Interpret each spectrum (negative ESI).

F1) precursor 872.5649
281.249=100.00 = C18H33O2-
309.207=72.85 = C18H29O4-
798.529=57.67
279.234=36.08
291.198=31.96
799.536=14.78 = C43H78NO10P-•
293.212=14.26
155.107=13.23
323.223=12.38
506.324=11.74
151.180=11.39
168.042=10.97
809.090=10.82
171.104=10.28
491.168=10.12
99.124=8.62
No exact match. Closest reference: PC 36:3;O ([M+CH3COO]- 858.5866), shifted by +13.9793 (+O -H2). Likely C44H80NO10P, observed as [M+CH3COO]-. The formula is firmer than the structure. RT = 5.1 min Energy setting: 30.

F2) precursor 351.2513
269.248=100.00 = C17H33O2-
59.014=30.91 = C2H3O2-
351.252=24.41 = C19H36NaO4- precursor
81.085=14.55
53.913=12.42
71.032=11.51
234.217=10.01
The ion is C19H36NaO4-. This ion alone may not settle the call. (p = 0.93). RT = 5.3 min Energy setting: 30.

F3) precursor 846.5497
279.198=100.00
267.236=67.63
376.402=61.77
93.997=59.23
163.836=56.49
Not annotated. RT = 5.2 min Energy setting: 30.

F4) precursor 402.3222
342.302=100.00 = C20H40NO3-
59.014=90.67 = C2H3O2-
70.029=17.42 = C3H4NO-
314.309=16.75
103.108=14.66
87.009=14.36 = C3H3O3-
123.123=14.32
96.897=12.24
The ion is C22H44NO5-. (p = 0.95). RT = 4.1 min Energy setting: 30.

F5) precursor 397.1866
59.014=100.00 = C2H3O2-
255.231=72.36
87.008=62.84 = C3H3O3-
The ion is C20H29O8-. This ion alone may not settle the call. (p = 0.90). RT = 4.9 min Energy setting: 30.

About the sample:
Species: Caenorhabditis elegans
Mass spectrometer: Thermo Orbitrap ID-X Tribrid
Study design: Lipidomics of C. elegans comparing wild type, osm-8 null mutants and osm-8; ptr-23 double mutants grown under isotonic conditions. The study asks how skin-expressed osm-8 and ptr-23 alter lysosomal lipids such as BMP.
Time: day 1 adult
Genotype: osm-8(dr170) mutant
Method: negative mode lipidomics, C18
Material: whole worms (day 1 adults)
Medium: NGM plates with OP50, 51 mM NaCl
Project: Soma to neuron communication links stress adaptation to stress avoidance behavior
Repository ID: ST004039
